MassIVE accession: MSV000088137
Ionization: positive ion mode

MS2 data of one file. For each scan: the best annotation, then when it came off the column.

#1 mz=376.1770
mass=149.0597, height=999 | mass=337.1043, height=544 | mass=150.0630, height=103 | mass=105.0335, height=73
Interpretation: Best structure, with high confidence: Triethylene glycol dibenzoate, O=C(OCCOCCOCCOC(=O)c1ccccc1)c1ccccc1 (C20H22O6, [M+NH4]+). Likely class: Benzene and substituted derivatives. (p = 0.90). Elutes at 305 s.
Peak assignments: m/z 149.0597 C9H9O2+ (piece *CCOC(=O)c1ccccc1); m/z 105.0335 C7H5O+ benzoyl
Structure candidates for C20H22O6 [M+NH4]+, most likely first: Triethylene glycol dibenzoate, O=C(OCCOCCOCCOC(=O)c1ccccc1)c1ccccc1: 0.90; not listed: 0.10

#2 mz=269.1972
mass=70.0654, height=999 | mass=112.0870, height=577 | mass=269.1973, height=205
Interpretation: Tentative composition C13H25N4O2+. (p = 0.71). Elutes at 148 s.
Peak assignments: m/z 269.1973 precursor; m/z 112.0870 C5H10N3+; m/z 70.0654 C4H8N+

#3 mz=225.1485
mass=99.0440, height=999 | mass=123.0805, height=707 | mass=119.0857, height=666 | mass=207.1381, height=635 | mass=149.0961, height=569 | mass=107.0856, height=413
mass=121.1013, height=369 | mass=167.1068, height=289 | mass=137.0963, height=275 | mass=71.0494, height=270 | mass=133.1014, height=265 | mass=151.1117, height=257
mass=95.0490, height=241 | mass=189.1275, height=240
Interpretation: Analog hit: 7-methylidene-10-oxo-4-propan-2-ylundec-5-enoic acid | C=C(C=CC(CCC(=O)O)C(C)C)CCC(C)=O | [M+H]+ | delta -28.0313 | -C2H4. (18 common, 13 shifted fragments) Ion C13H21O3+, neutral C13H20O3. The link is tentative. Elutes at 159 s.
Peak assignments: m/z 207.1381 C13H19O2+ loss of H2O; m/z 189.1275 C13H17O+ loss of 2 H2O; m/z 167.1068 C10H15O2+ loss of C3H6O; m/z 149.0961 C10H13O+ loss of C3H8O2; m/z 137.0963 C9H13O+ loss of C4H8O2; m/z 133.1014 C10H13+ loss of C3H8O3; m/z 123.0805 C8H11O+; m/z 121.1013 C9H13+; m/z 119.0857 C9H11+; m/z 107.0856 C8H11+; m/z 99.0440 C5H7O2+; m/z 95.0490 C6H7O+

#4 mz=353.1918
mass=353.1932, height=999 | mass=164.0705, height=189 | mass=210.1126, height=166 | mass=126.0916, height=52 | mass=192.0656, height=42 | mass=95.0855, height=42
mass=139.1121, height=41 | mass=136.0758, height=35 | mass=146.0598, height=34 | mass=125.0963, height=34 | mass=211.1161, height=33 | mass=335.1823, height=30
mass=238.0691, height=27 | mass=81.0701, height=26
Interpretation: Formula only (level 4): C14H28N2O8, [M+H]+. Elutes at 165 s.
Peak assignments: m/z 353.1932 precursor; m/z 335.1823 C14H27N2O7+ loss of H2O; m/z 210.1126 C11H16NO3+; m/z 192.0656 C10H10NO3+; m/z 164.0705 C9H10NO2+; m/z 146.0598 C9H8NO+; m/z 139.1121 C9H15O+; m/z 136.0758 C8H10NO+; m/z 126.0916 C7H12NO+; m/z 125.0963 C8H13O+; m/z 95.0855 C7H11+; m/z 81.0701 C6H9+

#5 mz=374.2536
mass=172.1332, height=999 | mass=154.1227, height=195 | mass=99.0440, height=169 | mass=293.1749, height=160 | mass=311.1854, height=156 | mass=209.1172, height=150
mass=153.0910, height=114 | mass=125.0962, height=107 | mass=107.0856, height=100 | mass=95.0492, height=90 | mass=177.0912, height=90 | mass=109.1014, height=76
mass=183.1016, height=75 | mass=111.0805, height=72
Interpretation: Composition C19H36NO6+; not identified further. (p = 0.91). Elutes at 187 s.
Peak assignments: m/z 311.1854 C17H27O5+ loss of C2H9NO; m/z 293.1749 C17H25O4+ loss of C2H11NO2; m/z 183.1016 C10H15O3+; m/z 177.0912 C11H13O2+; m/z 172.1332 C9H18NO2+; m/z 154.1227 C9H16NO+; m/z 153.0910 C9H13O2+; m/z 125.0962 C8H13O+; m/z 111.0805 C7H11O+; m/z 109.1014 C8H13+; m/z 107.0856 C8H11+; m/z 99.0440 C5H7O2+; m/z 95.0492 C6H7O+

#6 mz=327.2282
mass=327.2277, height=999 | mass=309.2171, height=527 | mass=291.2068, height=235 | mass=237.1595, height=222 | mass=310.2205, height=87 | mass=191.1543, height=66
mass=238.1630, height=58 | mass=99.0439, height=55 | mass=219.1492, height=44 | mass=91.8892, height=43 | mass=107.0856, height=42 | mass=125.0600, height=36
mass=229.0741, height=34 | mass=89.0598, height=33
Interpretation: Tentative composition C17H31N2O4+. This ion alone may not settle the call. (p = 0.77). Elutes at 156 s.
Peak assignments: m/z 327.2277 precursor; m/z 309.2171 C17H29N2O3+ loss of H2O; m/z 291.2068 C17H27N2O2+ loss of 2 H2O; m/z 237.1595 C13H21N2O2+ loss of C4H10O2; m/z 191.1543 C12H19N2+; m/z 125.0600 C7H9O2+; m/z 107.0856 C8H11+; m/z 99.0439 C5H7O2+

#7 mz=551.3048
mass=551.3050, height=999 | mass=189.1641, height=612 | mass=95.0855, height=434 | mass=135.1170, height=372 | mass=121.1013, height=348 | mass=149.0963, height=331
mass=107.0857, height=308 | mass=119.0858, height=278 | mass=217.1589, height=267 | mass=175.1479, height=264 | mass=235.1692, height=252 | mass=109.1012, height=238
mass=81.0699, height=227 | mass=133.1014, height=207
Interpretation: Ion C30H47O7S+, likely [M+H]+ of C30H46O7S; structure open. Likely class: Prenol lipids. (p = 0.93). Elutes at 290 s.
Peak assignments: m/z 551.3050 precursor; m/z 235.1692 C15H23O2+; m/z 217.1589 C15H21O+; m/z 189.1641 C14H21+; m/z 175.1479 C13H19+; m/z 149.0963 C10H13O+; m/z 135.1170 C10H15+; m/z 133.1014 C10H13+; m/z 121.1013 C9H13+; m/z 119.0858 C9H11+; m/z 109.1012 C8H13+; m/z 107.0857 C8H11+; m/z 95.0855 C7H11+; m/z 81.0699 C6H9+
Structure candidates for C30H46O7S [M+H]+, most likely first: CC1(C(=O)O)CCC2(C)CCC3(C)C(=CC(=O)C4C5(C)CCC(OS(=O)(=O)O)C(C)(C)C5CCC43C)C2C1 (in silico): 0.19; not listed: 0.81

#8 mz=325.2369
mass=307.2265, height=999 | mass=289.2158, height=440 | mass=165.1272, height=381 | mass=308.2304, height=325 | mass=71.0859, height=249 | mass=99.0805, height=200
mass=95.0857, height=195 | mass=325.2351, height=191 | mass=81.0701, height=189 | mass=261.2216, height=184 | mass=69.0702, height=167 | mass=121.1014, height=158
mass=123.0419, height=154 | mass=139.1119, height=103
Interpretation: Ion C19H33O4+, likely [M+H]+ of C19H32O4; structure open. (p = 0.89). Elutes at 316 s.
Peak assignments: m/z 325.2351 precursor; m/z 307.2265 C19H31O3+ loss of H2O; m/z 289.2158 C19H29O2+ loss of 2 H2O; m/z 261.2216 C18H29O+ loss of CH2O2 + H2O; m/z 165.1272 C11H17O+; m/z 139.1119 C9H15O+; m/z 121.1014 C9H13+; m/z 99.0805 C6H11O+; m/z 95.0857 C7H11+; m/z 81.0701 C6H9+; m/z 71.0859 C5H11+; m/z 69.0702 C5H9+

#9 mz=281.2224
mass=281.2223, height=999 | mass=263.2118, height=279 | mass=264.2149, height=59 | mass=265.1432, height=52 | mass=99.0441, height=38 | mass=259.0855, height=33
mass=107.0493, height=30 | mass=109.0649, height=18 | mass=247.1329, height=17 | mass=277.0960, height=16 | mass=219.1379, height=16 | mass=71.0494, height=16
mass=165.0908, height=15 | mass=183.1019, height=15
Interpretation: Composition C16H29N2O2+; not identified further. (p = 0.97). Elutes at 204 s.
Peak assignments: m/z 281.2223 precursor; m/z 263.2118 C16H27N2O+ loss of H2O; m/z 165.0908 C10H13O2+; m/z 109.0649 C7H9O+; m/z 107.0493 C7H7O+; m/z 99.0441 C5H7O2+; m/z 71.0494 C4H7O+

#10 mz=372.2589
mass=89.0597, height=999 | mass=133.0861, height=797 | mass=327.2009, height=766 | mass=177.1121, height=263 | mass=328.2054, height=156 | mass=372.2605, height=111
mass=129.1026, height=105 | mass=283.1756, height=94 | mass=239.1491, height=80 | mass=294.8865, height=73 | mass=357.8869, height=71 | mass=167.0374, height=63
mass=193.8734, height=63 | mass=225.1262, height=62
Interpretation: Ion C16H38NO8+, likely [M+NH4]+ of C16H34O8; structure open. Likely class: Organooxygen compounds. (p = 0.92). Elutes at 135 s.
Peak assignments: m/z 372.2605 precursor; m/z 327.2009 C14H31O8+ loss of C2H7N; m/z 283.1756 C12H27O7+ loss of C4H11NO; m/z 239.1491 C10H23O6+; m/z 177.1121 C8H17O4+; m/z 133.0861 C6H13O3+; m/z 89.0597 C4H9O2+
Structure candidates for C16H34O8 [M+NH4]+, most likely first: CCOCCOCCOCCOCCOCCOCCOCCO: 0.20; not listed: 0.80

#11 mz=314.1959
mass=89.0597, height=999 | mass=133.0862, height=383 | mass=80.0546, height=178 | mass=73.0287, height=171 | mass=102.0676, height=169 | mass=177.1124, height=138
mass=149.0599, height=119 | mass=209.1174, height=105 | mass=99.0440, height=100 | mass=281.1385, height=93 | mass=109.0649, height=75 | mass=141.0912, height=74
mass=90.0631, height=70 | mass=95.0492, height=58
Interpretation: Ion C16H28NO5+, likely [M+NH4]+ of C16H24O5; structure open. (p = 0.89). Elutes at 167 s.
Peak assignments: m/z 209.1174 C12H17O3+; m/z 177.1124 C8H17O4+; m/z 149.0599 C9H9O2+; m/z 141.0912 C8H13O2+; m/z 133.0862 C6H13O3+; m/z 109.0649 C7H9O+; m/z 99.0440 C5H7O2+; m/z 95.0492 C6H7O+; m/z 89.0597 C4H9O2+; m/z 73.0287 C3H5O2+
